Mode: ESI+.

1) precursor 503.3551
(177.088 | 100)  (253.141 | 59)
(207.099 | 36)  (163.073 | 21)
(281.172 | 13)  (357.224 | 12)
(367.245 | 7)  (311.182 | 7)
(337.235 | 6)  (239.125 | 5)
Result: Unassigned. RT = 477 s

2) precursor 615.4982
(615.498 | 100)(C39H67O5+ precursor)  (337.274 | 21)(C21H37O3+)
(597.487 | 16)(C39H65O4+ (H2O lost))  (95.086 | 15)(C7H11+)
(261.222 | 15)(C18H29O+)  (335.258 | 14)(C21H35O3+)
(81.071 | 14)(C6H9+)  (109.102 | 14)(C8H13+)
(67.055 | 10)(C5H7+)  (121.101 | 10)(C9H13+)
Result: The ion is C39H67O5+. Class: Glycerolipids. (p = 0.99). RT = 482 s

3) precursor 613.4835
(613.483 | 100)(C39H65O5+ precursor)  (335.258 | 27)(C21H35O3+)
(95.086 | 20)(C7H11+)  (261.222 | 19)(C18H29O+)
(109.101 | 14)(C8H13+)  (81.071 | 14)(C6H9+)
(595.472 | 13)(C39H63O4+ (H2O lost))  (337.275 | 12)(C21H37O3+)
(259.205 | 12)(C18H27O+)  (67.055 | 11)(C5H7+)
Result: Likely formula C39H64O5 ([M+H]+, ion C39H65O5+). Class: Glycerolipids. (p = 0.98). RT = 508 s

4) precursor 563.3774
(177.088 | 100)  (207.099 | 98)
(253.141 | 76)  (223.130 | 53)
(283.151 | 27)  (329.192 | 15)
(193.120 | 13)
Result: No annotation. RT = 512 s

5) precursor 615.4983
(615.498 | 100)(C39H67O5+ precursor)  (337.273 | 22)(C21H37O3+)
(95.086 | 18)(C7H11+)  (597.488 | 17)(C39H65O4+ (H2O lost))
(81.070 | 16)(C6H9+)  (261.221 | 15)(C18H29O+)
(335.258 | 15)(C21H35O3+)  (109.101 | 14)(C8H13+)
(135.117 | 10)(C10H15+)  (123.117 | 9)(C9H15+)
Result: The ion is C39H67O5+. Class: Glycerolipids. (p = 0.99). RT = 479 s

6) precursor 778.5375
(778.536 | 100)(C42H78NNaO8P+ precursor)  (184.073 | 96)
(595.470 | 81)  (719.462 | 55)(C39H69NaO8P+ (C3H9N lost))
(146.982 | 32)(C2H5NaO4P+)  (573.487 | 19)
(500.393 | 12)  (514.411 | 5)
(335.258 | 4)(C21H35O3+)
Result: The ion is C42H78NNaO8P+. Class: Glycerophospholipids. (p = 0.97). RT = 500 s

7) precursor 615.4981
(615.498 | 100)(C39H67O5+ precursor)  (337.274 | 20)(C21H37O3+)
(261.221 | 19)(C18H29O+)  (597.488 | 17)(C39H65O4+ (H2O lost))
(95.086 | 17)(C7H11+)  (335.258 | 15)(C21H35O3+)
(81.070 | 14)(C6H9+)  (109.102 | 13)(C8H13+)
(121.101 | 10)(C9H13+)  (67.055 | 10)(C5H7+)
Result: The ion is C39H67O5+. Class: Glycerolipids. (p = 0.99). RT = 485 s

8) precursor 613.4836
(613.483 | 100)(C39H65O5+ precursor)  (335.257 | 22)(C21H35O3+)
(95.086 | 19)(C7H11+)  (595.469 | 15)
(337.272 | 14)  (261.221 | 14)(C18H29O+)
(81.070 | 13)(C6H9+)  (109.102 | 13)(C8H13+)
(67.055 | 11)(C5H7+)  (121.101 | 11)(C9H13+)
Result: Likely formula C39H64O5 ([M+H]+, ion C39H65O5+). Class: Glycerolipids. (p = 0.97). RT = 511 s

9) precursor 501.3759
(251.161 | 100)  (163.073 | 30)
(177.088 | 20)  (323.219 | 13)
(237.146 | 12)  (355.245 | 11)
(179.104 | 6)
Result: Not annotated. RT = 503 s

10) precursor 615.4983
(615.498 | 100)(C39H67O5+ precursor)  (337.274 | 19)(C21H37O3+)
(81.070 | 17)(C6H9+)  (261.221 | 16)(C18H29O+)
(95.086 | 15)(C7H11+)  (335.258 | 15)(C21H35O3+)
(109.102 | 14)(C8H13+)  (597.488 | 14)(C39H65O4+ (H2O lost))
(121.101 | 11)(C9H13+)  (135.117 | 10)(C10H15+)
Result: The ion is C39H67O5+. Class: Glycerolipids. (p = 0.99). RT = 476 s

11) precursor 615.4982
(615.498 | 100)(C39H67O5+ precursor)  (337.274 | 24)(C21H37O3+)
(261.221 | 19)(C18H29O+)  (81.070 | 19)(C6H9+)
(597.488 | 18)(C39H65O4+ (H2O lost))  (95.086 | 16)(C7H11+)
(335.258 | 16)(C21H35O3+)  (109.102 | 15)(C8H13+)
(135.117 | 11)(C10H15+)  (121.101 | 10)(C9H13+)
Result: The ion is C39H67O5+. Class: Glycerolipids. (p = 0.99). RT = 481 s

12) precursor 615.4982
(615.498 | 100)(C39H67O5+ precursor)  (337.274 | 23)(C21H37O3+)
(95.086 | 20)(C7H11+)  (261.221 | 17)(C18H29O+)
(597.489 | 17)(C39H65O4+ (H2O lost))  (81.070 | 16)(C6H9+)
(335.258 | 16)(C21H35O3+)  (109.101 | 14)(C8H13+)
(135.117 | 11)(C10H15+)  (67.055 | 10)(C5H7+)
Result: The ion is C39H67O5+. Class: Glycerolipids. (p = 0.99). RT = 480 s

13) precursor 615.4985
(615.498 | 100)(C39H67O5+ precursor)  (337.274 | 20)(C21H37O3+)
(597.488 | 18)(C39H65O4+ (H2O lost))  (95.086 | 17)(C7H11+)
(81.070 | 15)(C6H9+)  (261.221 | 15)(C18H29O+)
(335.258 | 14)(C21H35O3+)  (109.101 | 11)(C8H13+)
(121.101 | 9)(C9H13+)  (135.117 | 9)(C10H15+)
Result: The ion is C39H67O5+. Class: Glycerolipids. (p = 0.99). RT = 483 s

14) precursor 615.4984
(615.498 | 100)(C39H67O5+ precursor)  (337.273 | 20)(C21H37O3+)
(95.086 | 17)(C7H11+)  (81.070 | 16)(C6H9+)
(261.221 | 15)(C18H29O+)  (335.258 | 14)(C21H35O3+)
(597.487 | 14)(C39H65O4+ (H2O lost))  (109.102 | 12)(C8H13+)
(135.117 | 9)(C10H15+)  (121.101 | 8)(C9H13+)
Result: The ion is C39H67O5+. Class: Glycerolipids. (p = 0.99). RT = 473 s

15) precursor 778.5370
(184.073 | 100)  (778.539 | 56)(C42H78NNaO8P+ precursor)
(595.470 | 44)  (719.462 | 32)(C39H69NaO8P+ (C3H9N lost))
(146.982 | 18)(C2H5NaO4P+)  (573.488 | 10)
(500.393 | 7)
Result: The ion is C42H78NNaO8P+. Class: Glycerophospholipids. (p = 0.97). RT = 505 s

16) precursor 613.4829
(613.483 | 100)(C39H65O5+ precursor)  (335.258 | 28)(C21H35O3+)
(95.086 | 21)(C7H11+)  (81.070 | 19)(C6H9+)
(109.102 | 17)(C8H13+)  (261.221 | 16)(C18H29O+)
(337.274 | 13)(C21H37O3+)  (135.117 | 13)(C10H15+)
(595.473 | 13)(C39H63O4+ (H2O lost))  (259.206 | 13)(C18H27O+)
Result: Likely formula C39H64O5 ([M+H]+, ion C39H65O5+). Class: Glycerolipids. (p = 0.98). RT = 506 s

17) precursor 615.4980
(615.498 | 100)(C39H67O5+ precursor)  (337.273 | 22)(C21H37O3+)
(335.258 | 16)(C21H35O3+)  (95.086 | 16)(C7H11+)
(597.488 | 16)(C39H65O4+ (H2O lost))  (261.222 | 16)(C18H29O+)
(81.070 | 16)(C6H9+)  (109.101 | 14)(C8H13+)
(135.117 | 10)(C10H15+)  (121.101 | 10)(C9H13+)
Result: The ion is C39H67O5+. Class: Glycerolipids. (p = 0.99). RT = 472 s

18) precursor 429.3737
(165.091 | 100)(C10H13O2+)  (429.372 | 54)(C29H49O2+ precursor)
(163.112 | 18)(C11H15O+)  (57.071 | 15)(C4H9+)
(71.086 | 13)(C5H11+)  (219.138 | 12)(C14H19O2+)
(336.677 | 11)  (149.096 | 9)(C10H13O+)
(205.123 | 9)(C13H17O2+)  (191.107 | 8)(C12H15O2+)
Result: The ion is C29H49O2+. Class: Prenol lipids. (p = 0.99). RT = 514 s.
Candidates, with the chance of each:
- Cc1c(C)c2c(c(C)c1O)C=CC(C)(CCCC(C)CCCC(C)CCCC(C)C)O2 as [M+H]+: 0.12
- Tocopherylquinone, CC1=C(C)C(=O)C(CCC(C)(O)CCCC(C)CCCC(C)CCCC(C)C)=C(C)C1=O as [M+H-H2O]+: 0.09
- Cc1c(C)c2c(c(C)c1O)CCC(C)(CCCC(C)CCCC(C)CCCC(C)(C)O)O2 as [M+H-H2O]+: 0.04
- 13-hydroxy-alpha-tocopherol, Cc1c(C)c2c(c(C)c1O)CCC(C)(CCCC(C)CCCC(C)CCCC(C)CO)O2 as [M+H-H2O]+: 0.03
- something else: 0.72

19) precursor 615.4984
(615.498 | 100)(C39H67O5+ precursor)  (337.273 | 23)(C21H37O3+)
(95.086 | 19)(C7H11+)  (81.070 | 18)(C6H9+)
(597.488 | 16)(C39H65O4+ (H2O lost))  (335.258 | 14)(C21H35O3+)
(261.221 | 13)(C18H29O+)  (109.101 | 13)(C8H13+)
(67.055 | 10)(C5H7+)  (135.117 | 10)(C10H15+)
Result: The ion is C39H67O5+. Class: Glycerolipids. (p = 0.99). RT = 475 s

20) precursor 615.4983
(615.498 | 100)(C39H67O5+ precursor)  (337.274 | 23)(C21H37O3+)
(95.086 | 18)(C7H11+)  (81.070 | 18)(C6H9+)
(597.489 | 17)(C39H65O4+ (H2O lost))  (261.221 | 15)(C18H29O+)
(335.257 | 15)(C21H35O3+)  (109.101 | 13)(C8H13+)
(121.101 | 11)(C9H13+)  (135.117 | 10)(C10H15+)
Result: The ion is C39H67O5+. Class: Glycerolipids. (p = 0.99). RT = 474 s

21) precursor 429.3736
(165.091 | 100)(C10H13O2+)  (429.373 | 73)(C29H49O2+ precursor)
(163.112 | 23)(C11H15O+)  (191.107 | 15)(C12H15O2+)
(219.138 | 12)(C14H19O2+)  (57.071 | 11)(C4H9+)
(205.121 | 11)  (85.102 | 7)(C6H13+)
(177.091 | 7)(C11H13O2+)  (71.086 | 7)(C5H11+)
Result: The ion is C29H49O2+. Class: Prenol lipids. (p = 0.99). RT = 513 s.
Candidates, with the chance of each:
- Cc1c(C)c2c(c(C)c1O)C=CC(C)(CCCC(C)CCCC(C)CCCC(C)C)O2 as [M+H]+: 0.12
- Tocopherylquinone, CC1=C(C)C(=O)C(CCC(C)(O)CCCC(C)CCCC(C)CCCC(C)C)=C(C)C1=O as [M+H-H2O]+: 0.09
- Cc1c(C)c2c(c(C)c1O)CCC(C)(CCCC(C)CCCC(C)CCCC(C)(C)O)O2 as [M+H-H2O]+: 0.04
- 13-hydroxy-alpha-tocopherol, Cc1c(C)c2c(c(C)c1O)CCC(C)(CCCC(C)CCCC(C)CCCC(C)CO)O2 as [M+H-H2O]+: 0.03
- something else: 0.72

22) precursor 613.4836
(613.483 | 100)(C39H65O5+ precursor)  (335.258 | 21)(C21H35O3+)
(109.101 | 19)(C8H13+)  (95.086 | 18)(C7H11+)
(261.221 | 17)(C18H29O+)  (81.071 | 16)(C6H9+)
(337.273 | 15)(C21H37O3+)  (121.101 | 12)(C9H13+)
(133.101 | 11)(C10H13+)  (595.475 | 11)(C39H63O4+ (H2O lost))
Result: Likely formula C39H64O5 ([M+H]+, ion C39H65O5+). Class: Glycerolipids. (p = 0.98). RT = 509 s

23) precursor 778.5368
(184.073 | 100)  (778.535 | 71)(C42H78NNaO8P+ precursor)
(595.470 | 55)  (719.462 | 41)(C39H69NaO8P+ (C3H9N lost))
(146.982 | 21)(C2H5NaO4P+)  (573.487 | 13)
(500.393 | 9)
Result: The ion is C42H78NNaO8P+. Class: Glycerophospholipids. (p = 0.97). RT = 503 s

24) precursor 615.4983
(615.498 | 100)(C39H67O5+ precursor)  (337.274 | 22)(C21H37O3+)
(95.086 | 22)(C7H11+)  (261.221 | 18)(C18H29O+)
(335.258 | 17)(C21H35O3+)  (597.488 | 16)(C39H65O4+ (H2O lost))
(81.071 | 15)(C6H9+)  (109.102 | 13)(C8H13+)
(135.117 | 12)(C10H15+)  (121.101 | 10)(C9H13+)
Result: The ion is C39H67O5+. Class: Glycerolipids. (p = 0.99). RT = 478 s

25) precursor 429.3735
(165.091 | 100)(C10H13O2+)  (429.373 | 53)(C29H49O2+ precursor)
(163.112 | 20)(C11H15O+)  (57.071 | 14)(C4H9+)
(205.122 | 13)(C13H17O2+)  (71.086 | 12)(C5H11+)
(191.107 | 9)(C12H15O2+)  (219.139 | 8)(C14H19O2+)
(85.102 | 8)(C6H13+)  (177.091 | 7)(C11H13O2+)
Result: The ion is C29H49O2+. Class: Prenol lipids. (p = 0.99). RT = 511 s

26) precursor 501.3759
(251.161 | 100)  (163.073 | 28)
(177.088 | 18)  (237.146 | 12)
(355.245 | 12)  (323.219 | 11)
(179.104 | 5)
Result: Unassigned. RT = 504 s

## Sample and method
Species: Maranta leuconeura
Instrument: Orbitrap Fusion
Study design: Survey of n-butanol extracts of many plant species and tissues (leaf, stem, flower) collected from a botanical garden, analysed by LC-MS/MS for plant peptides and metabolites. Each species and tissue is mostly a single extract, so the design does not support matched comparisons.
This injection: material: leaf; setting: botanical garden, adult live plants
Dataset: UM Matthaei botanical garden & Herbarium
Tags: Plant peptides
